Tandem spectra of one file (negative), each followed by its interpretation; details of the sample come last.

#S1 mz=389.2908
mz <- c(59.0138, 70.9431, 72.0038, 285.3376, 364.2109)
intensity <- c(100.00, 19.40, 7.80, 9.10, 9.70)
annotation <- c("C2H3O2-", NA, NA, NA, NA)
Interpretation: Composition C21H41O6-; not identified further. Confidence 0.94. Collision energy 27.5.

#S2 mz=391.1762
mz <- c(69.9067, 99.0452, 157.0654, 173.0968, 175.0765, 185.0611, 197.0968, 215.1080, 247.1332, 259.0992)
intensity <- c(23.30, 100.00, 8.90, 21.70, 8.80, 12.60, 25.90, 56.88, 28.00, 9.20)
annotation <- c(NA, "C5H7O2-", "C11H9O-", "C12H13O-", "C11H11O2-", "C12H9O2-", "C14H13O-", "C14H15O2-", NA, "C15H15O4-")
Interpretation: Likely formula C21H28O7 ([M-H]-, ion C21H27O7-). Confidence 0.93. Collision energy 27.5.
Ranked candidates for C21H28O7 [M-H]-: 5% C=C1C(=O)OC2CC(=C)C3(O)CC(OC)C(C)(CC(OC(=O)C(C)=CC)C12)O3; 4% C=C1CC2(O)CC(C)(OC)C(CC3OC(=O)C(=C)C3C1OC(=O)C(C)=CC)O2; 4% C=C1CC(OC(=O)C(C)=CC)C2C(=C)C(=O)OC2C2OC(O)(C1)CC2(C)OC; 87% other

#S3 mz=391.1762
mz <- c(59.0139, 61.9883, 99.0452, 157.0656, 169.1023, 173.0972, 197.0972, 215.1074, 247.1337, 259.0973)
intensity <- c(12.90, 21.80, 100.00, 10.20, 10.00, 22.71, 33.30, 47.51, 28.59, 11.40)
annotation <- c("C2H3O2-", NA, "C5H7O2-", "C11H9O-", "C13H13-", "C12H13O-", "C14H13O-", NA, "C15H19O3-", NA)
Interpretation: Composition C21H27O7-; not identified further. Confidence 0.98. Collision energy 27.5.

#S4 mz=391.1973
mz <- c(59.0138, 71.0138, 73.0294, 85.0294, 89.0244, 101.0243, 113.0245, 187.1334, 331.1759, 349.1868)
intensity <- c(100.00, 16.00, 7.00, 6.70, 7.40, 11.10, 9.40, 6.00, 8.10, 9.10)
annotation <- c("C2H3O2-", "C3H3O2-", "C3H5O2-", "C4H5O2-", "C3H5O3-", "C4H5O3-", "C5H5O3-", NA, NA, "C16H29O8-")
Interpretation: Composition C18H31O9-; not identified further. Class: Fatty Acyls. Confidence 1.00. Collision energy 27.5.

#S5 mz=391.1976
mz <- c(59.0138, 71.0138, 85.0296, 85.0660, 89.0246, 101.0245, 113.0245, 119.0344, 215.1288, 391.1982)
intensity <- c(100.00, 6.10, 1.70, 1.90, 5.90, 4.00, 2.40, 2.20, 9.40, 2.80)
annotation <- c("C2H3O2-", "C3H3O2-", NA, NA, "C3H5O3-", "C4H5O3-", NA, NA, "C11H19O4-", "C18H31O9- (precursor)")
Interpretation: Composition C18H31O9-; not identified further. Class: Fatty Acyls. Confidence 1.00. Collision energy 27.5.

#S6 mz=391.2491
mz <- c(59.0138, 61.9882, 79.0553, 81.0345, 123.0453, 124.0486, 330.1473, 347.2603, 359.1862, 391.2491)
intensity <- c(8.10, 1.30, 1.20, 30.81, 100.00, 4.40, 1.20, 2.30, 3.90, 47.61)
annotation <- c("C2H3O2-", NA, NA, "C5H5O-", "C7H7O2-", NA, NA, NA, NA, "C23H35O5- (precursor)")
Interpretation: Likely formula C23H36O5 ([M-H]-, ion C23H35O5-). Confidence 0.96. Collision energy 27.5.
Ranked candidates for C23H36O5 [M-H]-: 21% O=C(O)CCCCCCCCCCCCCCC(=O)Cc1cc(O)cc(O)c1 (in silico); 79% other

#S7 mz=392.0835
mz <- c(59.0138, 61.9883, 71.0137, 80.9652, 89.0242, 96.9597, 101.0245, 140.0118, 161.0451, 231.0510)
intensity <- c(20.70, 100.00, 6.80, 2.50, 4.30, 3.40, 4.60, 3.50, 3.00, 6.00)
annotation <- c("C2H3O2-", NA, "C3H3O2-", NA, "C3H5O3-", NA, "C4H5O3-", NA, NA, "C9H11O7-")
Interpretation: Level 4: C14H18NO12-. Collision energy 27.5.

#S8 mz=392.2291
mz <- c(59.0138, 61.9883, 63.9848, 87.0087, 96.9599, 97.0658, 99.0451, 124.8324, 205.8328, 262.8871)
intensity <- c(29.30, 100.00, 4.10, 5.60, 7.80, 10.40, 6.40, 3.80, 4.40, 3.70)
annotation <- c("C2H3O2-", NA, NA, "C3H3O3-", NA, "C6H9O-", "C5H7O2-", NA, NA, NA)
Interpretation: Formula only (level 4): ion C18H34NO8-; adduct uncertain. Collision energy 27.5.

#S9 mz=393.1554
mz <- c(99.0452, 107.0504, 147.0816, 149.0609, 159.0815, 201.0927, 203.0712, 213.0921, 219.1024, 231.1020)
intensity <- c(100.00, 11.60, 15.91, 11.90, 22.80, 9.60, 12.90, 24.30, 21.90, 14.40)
annotation <- c("C5H7O2-", "C7H7O-", "C10H11O-", "C9H9O2-", "C11H11O-", "C13H13O2-", "C12H11O3-", "C14H13O2-", "C13H15O3-", NA)
Interpretation: Likely formula C20H26O8 ([M-H]-, ion C20H25O8-). Confidence 0.99. Collision energy 27.5.

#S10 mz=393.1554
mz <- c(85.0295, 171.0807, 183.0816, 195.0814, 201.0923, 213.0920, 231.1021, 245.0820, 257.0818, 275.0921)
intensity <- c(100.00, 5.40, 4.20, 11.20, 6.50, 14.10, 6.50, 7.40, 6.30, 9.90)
annotation <- c("C4H5O2-", NA, "C13H11O-", "C14H11O-", "C13H13O2-", "C14H13O2-", NA, "C14H13O4-", "C15H13O4-", NA)
Interpretation: Likely formula C20H26O8 ([M-H]-, ion C20H25O8-). Confidence 0.92. Collision energy 27.5.

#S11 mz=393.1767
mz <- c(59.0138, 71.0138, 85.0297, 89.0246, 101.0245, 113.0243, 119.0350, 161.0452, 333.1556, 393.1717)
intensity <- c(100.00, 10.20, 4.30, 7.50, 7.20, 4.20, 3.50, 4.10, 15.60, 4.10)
annotation <- c("C2H3O2-", "C3H3O2-", "C4H5O2-", "C3H5O3-", "C4H5O3-", "C5H5O3-", NA, "C6H9O5-", "C15H25O8-", NA)
Interpretation: Tentative composition C17H29O10-. Confidence 0.73. Collision energy 27.5.

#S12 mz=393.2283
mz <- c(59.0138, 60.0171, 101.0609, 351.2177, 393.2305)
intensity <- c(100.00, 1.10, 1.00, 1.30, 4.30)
annotation <- c("C2H3O2-", NA, NA, NA, "C22H33O6- (precursor)")
Interpretation: Composition C22H33O6-; not identified further. Confidence 0.98. Collision energy 27.5.

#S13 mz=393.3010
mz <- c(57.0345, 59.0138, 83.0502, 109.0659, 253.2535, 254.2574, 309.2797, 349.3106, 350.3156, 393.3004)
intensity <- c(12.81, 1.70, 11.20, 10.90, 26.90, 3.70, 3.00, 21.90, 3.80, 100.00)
annotation <- c("C3H5O-", "C2H3O2-", "C5H7O-", "C7H9O-", "C17H33O-", NA, NA, NA, NA, "C24H41O4- (precursor)")
Interpretation: Composition C24H41O4-; not identified further. Confidence 0.99. Collision energy 27.5.

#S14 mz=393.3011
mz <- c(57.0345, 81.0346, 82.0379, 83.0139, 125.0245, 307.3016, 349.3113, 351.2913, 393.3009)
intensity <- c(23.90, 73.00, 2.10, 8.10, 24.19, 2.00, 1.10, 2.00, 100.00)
annotation <- c("C3H5O-", "C5H5O-", NA, "C4H3O2-", "C6H5O3-", NA, NA, NA, "C24H41O4- (precursor)")
Interpretation: Composition C24H41O4-; not identified further. Class: Fatty Acyls. Confidence 1.00. Collision energy 27.5.

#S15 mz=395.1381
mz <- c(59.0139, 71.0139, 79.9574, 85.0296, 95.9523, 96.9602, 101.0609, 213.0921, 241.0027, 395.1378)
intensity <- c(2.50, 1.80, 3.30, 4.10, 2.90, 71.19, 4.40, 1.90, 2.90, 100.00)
annotation <- c(NA, NA, NA, "C4H5O2-", NA, "HO4S-", "C5H9O2-", NA, "C6H9O8S-", "C16H27O9S- (precursor)")
Interpretation: Composition C16H27O9S-; not identified further. Confidence 0.99. Collision energy 27.5.

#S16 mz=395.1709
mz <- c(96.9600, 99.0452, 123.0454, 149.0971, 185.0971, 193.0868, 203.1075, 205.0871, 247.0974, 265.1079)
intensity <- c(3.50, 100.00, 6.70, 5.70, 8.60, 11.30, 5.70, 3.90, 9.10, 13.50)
annotation <- c(NA, "C5H7O2-", "C7H7O2-", "C10H13O-", "C13H13O-", "C11H13O3-", "C13H15O2-", NA, "C14H15O4-", NA)
Interpretation: Likely formula C20H28O8 ([M-H]-, ion C20H27O8-). Class: Prenol lipids. Confidence 0.99. Collision energy 27.5.

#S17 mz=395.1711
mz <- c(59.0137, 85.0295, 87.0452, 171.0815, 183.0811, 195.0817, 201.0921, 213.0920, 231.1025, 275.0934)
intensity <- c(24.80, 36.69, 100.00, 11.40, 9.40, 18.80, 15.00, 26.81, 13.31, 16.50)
annotation <- c("C2H3O2-", "C4H5O2-", "C4H7O2-", "C12H11O-", "C13H11O-", "C14H11O-", "C13H13O2-", "C14H13O2-", "C14H15O3-", "C15H15O5-")
Interpretation: Likely formula C20H28O8 ([M-H]-, ion C20H27O8-). Confidence 0.98. Collision energy 27.5.
Ranked candidates for C20H28O8 [M-H]-: 9% C=C1C(=O)OC2C=C(CO)C3(O)CC(OC)C(C)(CC(OC(=O)C(C)C)C12)O3 (in silico); 4% C=C1C(=O)OC2CC(CO)CCC=C(C(=O)OC)C(O)C(OC(=O)C(C)C)C12 (in silico); 87% other

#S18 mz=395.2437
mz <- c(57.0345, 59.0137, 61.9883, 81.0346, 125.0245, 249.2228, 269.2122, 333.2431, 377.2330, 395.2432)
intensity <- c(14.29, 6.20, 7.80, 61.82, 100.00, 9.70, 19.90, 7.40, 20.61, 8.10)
annotation <- c("C3H5O-", "C2H3O2-", NA, "C5H5O-", "C6H5O3-", "C17H29O-", "C16H29O3-", NA, NA, "C22H35O6- (precursor)")
Interpretation: Likely formula C22H36O6 ([M-H]-, ion C22H35O6-). Class: Fatty Acyls. Confidence 0.99. Collision energy 27.5.

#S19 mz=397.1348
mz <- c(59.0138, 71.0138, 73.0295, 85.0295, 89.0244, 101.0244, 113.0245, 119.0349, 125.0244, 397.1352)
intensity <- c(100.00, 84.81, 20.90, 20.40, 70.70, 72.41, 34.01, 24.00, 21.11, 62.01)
annotation <- c("C2H3O2-", "C3H3O2-", "C3H5O2-", "C4H5O2-", "C3H5O3-", "C4H5O3-", "C5H5O3-", "C4H7O4-", "C6H5O3-", "C15H25O12- (precursor)")
Interpretation: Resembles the [M-H]- spectrum of Palatinose (O=C(CO)C(O)C(O)C(O)COC1OC(CO)C(O)C(O)C1O, m/z 341.1089); the precursor differs by +C3H4O. Likely C15H26O12, observed as [M-H]-. The scaffold is a hypothesis. Collision energy 27.5.

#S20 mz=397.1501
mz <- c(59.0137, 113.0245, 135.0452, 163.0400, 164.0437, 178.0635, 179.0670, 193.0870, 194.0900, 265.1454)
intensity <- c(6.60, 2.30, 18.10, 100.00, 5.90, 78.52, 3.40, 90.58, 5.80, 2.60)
annotation <- c("C2H3O2-", NA, "C8H7O2-", "C9H7O3-", NA, "C10H10O3-•", NA, "C11H13O3-", NA, NA)
Interpretation: Likely formula C19H26O9 ([M-H]-, ion C19H25O9-). Confidence 0.98. Collision energy 27.5.

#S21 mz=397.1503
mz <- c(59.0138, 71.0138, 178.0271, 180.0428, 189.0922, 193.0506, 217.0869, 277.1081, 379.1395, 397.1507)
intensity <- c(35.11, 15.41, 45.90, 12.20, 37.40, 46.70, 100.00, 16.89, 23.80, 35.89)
annotation <- c("C2H3O2-", "C3H3O2-", "C9H6O4-•", "C9H8O4-•", "C12H13O2-", "C10H9O4-", "C13H13O3-", "C15H17O5-", NA, "C19H25O9- (precursor)")
Interpretation: Likely formula C19H26O9 ([M-H]-, ion C19H25O9-). Confidence 0.99. Collision energy 27.5.
Ranked candidates for C19H26O9 [M-H]-: 12% C=C(C)C(O)Cc1cc(C(=O)COC2OC(CO)C(O)C(O)C2O)ccc1O (in silico); 6% CC(=O)c1ccc2c(c1)C(OC1OC(CO)C(O)C(O)C1O)C(O)C(C)CO2; 4% CC(C)=CC(O)c1cc(C(=O)COC2OC(CO)C(O)C(O)C2O)ccc1O (in silico); 78% other

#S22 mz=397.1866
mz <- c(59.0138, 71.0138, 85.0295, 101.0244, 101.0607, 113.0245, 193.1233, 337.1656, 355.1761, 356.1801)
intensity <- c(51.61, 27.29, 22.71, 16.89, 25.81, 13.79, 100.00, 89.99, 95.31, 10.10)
annotation <- c("C2H3O2-", "C3H3O2-", "C4H5O2-", "C4H5O3-", "C5H9O2-", "C5H5O3-", "C12H17O2-", NA, NA, NA)
Interpretation: Composition C20H29O8-; not identified further. Confidence 0.99. Collision energy 27.5.

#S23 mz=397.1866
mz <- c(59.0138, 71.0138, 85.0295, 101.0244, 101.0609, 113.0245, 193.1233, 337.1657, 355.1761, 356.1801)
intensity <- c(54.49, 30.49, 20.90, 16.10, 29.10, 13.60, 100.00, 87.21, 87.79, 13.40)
annotation <- c("C2H3O2-", "C3H3O2-", "C4H5O2-", "C4H5O3-", "C5H9O2-", "C5H5O3-", "C12H17O2-", "C18H25O6-", NA, NA)
Interpretation: Composition C20H29O8-; not identified further. Confidence 0.99. Collision energy 27.5.

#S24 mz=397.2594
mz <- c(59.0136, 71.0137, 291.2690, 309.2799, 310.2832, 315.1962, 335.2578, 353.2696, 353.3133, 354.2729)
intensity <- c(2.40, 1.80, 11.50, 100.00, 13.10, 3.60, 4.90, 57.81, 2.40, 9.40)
annotation <- c(NA, NA, NA, "C20H37O2-", NA, NA, NA, NA, NA, NA)
Interpretation: Composition C22H37O6-; not identified further. Confidence 0.95. Collision energy 27.5.

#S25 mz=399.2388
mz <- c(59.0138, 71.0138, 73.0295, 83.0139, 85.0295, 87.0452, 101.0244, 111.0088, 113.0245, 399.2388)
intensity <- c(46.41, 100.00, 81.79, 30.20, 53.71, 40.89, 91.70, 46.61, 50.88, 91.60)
annotation <- c("C2H3O2-", "C3H3O2-", "C3H5O2-", "C4H3O2-", "C4H5O2-", "C4H7O2-", "C4H5O3-", "C5H3O3-", "C5H5O3-", "C21H35O7- (precursor)")
Interpretation: Likely formula C21H36O7 ([M-H]-, ion C21H35O7-). Class: Prenol lipids. Confidence 0.94. Collision energy 27.5.

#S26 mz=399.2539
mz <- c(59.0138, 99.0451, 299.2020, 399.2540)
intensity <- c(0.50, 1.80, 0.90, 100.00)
annotation <- c("C2H3O2-", "C5H7O2-", "C20H27O2-", "C25H35O4- (precursor)")
Interpretation: Composition C25H35O4-; not identified further. Class: Prenol lipids. Confidence 0.98. Collision energy 27.5.

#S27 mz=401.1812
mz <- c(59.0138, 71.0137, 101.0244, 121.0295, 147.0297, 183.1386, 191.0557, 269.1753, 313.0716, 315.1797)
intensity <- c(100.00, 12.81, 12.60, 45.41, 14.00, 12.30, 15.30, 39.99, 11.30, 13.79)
annotation <- c("C2H3O2-", "C3H3O2-", "C4H5O3-", "C7H5O2-", "C5H7O5-", "C11H19O2-", NA, NA, NA, NA)
Interpretation: Composition C19H29O9-; not identified further. Confidence 0.98. Collision energy 27.5.

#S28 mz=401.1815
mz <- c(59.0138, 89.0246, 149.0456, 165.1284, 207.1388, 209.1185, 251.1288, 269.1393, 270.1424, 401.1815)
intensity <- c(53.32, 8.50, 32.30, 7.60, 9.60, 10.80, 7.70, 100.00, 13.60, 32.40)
annotation <- c("C2H3O2-", "C3H5O3-", "C5H9O5-", "C11H17O-", "C13H19O2-", "C12H17O3-", "C14H19O4-", "C14H21O5-", NA, "C19H29O9- (precursor)")
Interpretation: Likely formula C19H30O9 ([M-H]-, ion C19H29O9-). Confidence 0.92. Collision energy 27.5.

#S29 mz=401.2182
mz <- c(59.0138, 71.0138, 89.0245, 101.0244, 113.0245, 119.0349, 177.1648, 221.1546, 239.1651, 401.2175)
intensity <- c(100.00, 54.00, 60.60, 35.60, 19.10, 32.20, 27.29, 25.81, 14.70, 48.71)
annotation <- c("C2H3O2-", "C3H3O2-", "C3H5O3-", "C4H5O3-", "C5H5O3-", "C4H7O4-", "C13H21-", "C14H21O2-", "C14H23O3-", "C20H33O8- (precursor)")
Interpretation: Likely formula C20H34O8 ([M-H]-, ion C20H33O8-). Confidence 0.95. Collision energy 27.5.

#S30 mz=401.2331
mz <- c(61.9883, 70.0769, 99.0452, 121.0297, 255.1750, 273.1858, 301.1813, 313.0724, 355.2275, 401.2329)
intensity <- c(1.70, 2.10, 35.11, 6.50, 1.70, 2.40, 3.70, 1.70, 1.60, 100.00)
annotation <- c(NA, NA, "C5H7O2-", "C7H5O2-", NA, NA, "C19H25O3-", NA, NA, "C24H33O5- (precursor)")
Interpretation: Composition C24H33O5-; not identified further. Confidence 0.96. Collision energy 27.5.

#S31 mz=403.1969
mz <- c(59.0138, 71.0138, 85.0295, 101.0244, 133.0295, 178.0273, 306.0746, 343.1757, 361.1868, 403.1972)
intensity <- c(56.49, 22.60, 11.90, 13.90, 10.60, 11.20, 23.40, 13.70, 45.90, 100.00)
annotation <- c("C2H3O2-", "C3H3O2-", "C4H5O2-", "C4H5O3-", "C8H5O2-", "C9H6O4-•", NA, NA, "C17H29O8-", "C19H31O9- (precursor)")
Interpretation: Composition C19H31O9-; not identified further. Confidence 1.00. Collision energy 27.5.

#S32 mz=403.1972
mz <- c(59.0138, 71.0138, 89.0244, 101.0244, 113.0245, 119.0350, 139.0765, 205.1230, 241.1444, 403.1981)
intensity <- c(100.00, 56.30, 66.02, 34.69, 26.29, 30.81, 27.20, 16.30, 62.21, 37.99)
annotation <- c("C2H3O2-", "C3H3O2-", "C3H5O3-", "C4H5O3-", "C5H5O3-", "C4H7O4-", "C8H11O2-", NA, "C13H21O4-", "C19H31O9- (precursor)")
Interpretation: Likely formula C19H32O9 ([M-H]-, ion C19H31O9-). Confidence 0.98. Collision energy 27.5.

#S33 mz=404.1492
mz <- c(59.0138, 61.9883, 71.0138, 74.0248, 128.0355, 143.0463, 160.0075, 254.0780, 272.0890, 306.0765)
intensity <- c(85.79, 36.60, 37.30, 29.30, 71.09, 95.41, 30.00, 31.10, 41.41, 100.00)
annotation <- c("C2H3O2-", NA, "C3H3O2-", "C2H4NO2-", "C5H6NO3-", "C5H7N2O3-", "C5H6NO3S-", "C10H12N3O5-", "C10H14N3O6-", "C10H16N3O6S-")
Interpretation: Composition C16H26N3O7S-; not identified further. Class: Carboxylic acids and derivatives. Confidence 0.98. Collision energy 27.5.

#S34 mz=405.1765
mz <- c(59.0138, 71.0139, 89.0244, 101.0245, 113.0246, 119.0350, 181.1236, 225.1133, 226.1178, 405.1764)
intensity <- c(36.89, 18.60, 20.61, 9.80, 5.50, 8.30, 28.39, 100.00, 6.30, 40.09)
annotation <- c("C2H3O2-", "C3H3O2-", "C3H5O3-", "C4H5O3-", "C5H5O3-", "C4H7O4-", "C11H17O2-", "C12H17O4-", NA, "C18H29O10- (precursor)")
Interpretation: Composition C18H29O10-; not identified further. Class: Fatty Acyls. Confidence 1.00. Collision energy 27.5.

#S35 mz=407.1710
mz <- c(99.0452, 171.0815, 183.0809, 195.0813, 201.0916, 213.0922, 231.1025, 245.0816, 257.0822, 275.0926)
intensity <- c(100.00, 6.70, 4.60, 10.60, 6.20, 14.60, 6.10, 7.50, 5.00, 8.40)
annotation <- c("C5H7O2-", "C12H11O-", NA, "C14H11O-", NA, "C14H13O2-", "C14H15O3-", NA, "C15H13O4-", "C15H15O5-")
Interpretation: Likely formula C21H28O8 ([M-H]-, ion C21H27O8-). Confidence 0.97. Collision energy 27.5.

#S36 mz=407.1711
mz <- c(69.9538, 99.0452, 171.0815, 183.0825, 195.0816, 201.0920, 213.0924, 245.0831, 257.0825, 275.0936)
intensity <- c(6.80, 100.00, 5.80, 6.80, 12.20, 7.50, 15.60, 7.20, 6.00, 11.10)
annotation <- c(NA, "C5H7O2-", "C12H11O-", "C13H11O-", "C14H11O-", "C13H13O2-", "C14H13O2-", "C14H13O4-", "C15H13O4-", "C15H15O5-")
Interpretation: Likely formula C21H28O8 ([M-H]-, ion C21H27O8-). Confidence 0.97. Collision energy 27.5.

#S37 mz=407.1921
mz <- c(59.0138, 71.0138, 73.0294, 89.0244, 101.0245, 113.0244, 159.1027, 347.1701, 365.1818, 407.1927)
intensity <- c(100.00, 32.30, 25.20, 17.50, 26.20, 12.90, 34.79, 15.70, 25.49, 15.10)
annotation <- c("C2H3O2-", "C3H3O2-", "C3H5O2-", "C3H5O3-", "C4H5O3-", "C5H5O3-", "C8H15O3-", NA, "C16H29O9-", "C18H31O10- (precursor)")
Interpretation: Composition C18H31O10-; not identified further. Confidence 1.00. Collision energy 27.5.

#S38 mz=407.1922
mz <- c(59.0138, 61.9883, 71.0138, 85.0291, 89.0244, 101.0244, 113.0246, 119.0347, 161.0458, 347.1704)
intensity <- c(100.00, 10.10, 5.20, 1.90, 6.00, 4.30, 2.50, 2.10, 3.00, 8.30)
annotation <- c("C2H3O2-", NA, "C3H3O2-", NA, "C3H5O3-", "C4H5O3-", NA, NA, NA, NA)
Interpretation: Composition C18H31O10-; not identified further. Confidence 1.00. Collision energy 27.5.

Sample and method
Organism listed for the study: Helianthus annuus
Mass spectrometer: Q Exactive
Project: Reference metabolome of Helianthus annuus, several tissues, redundant spectra removed
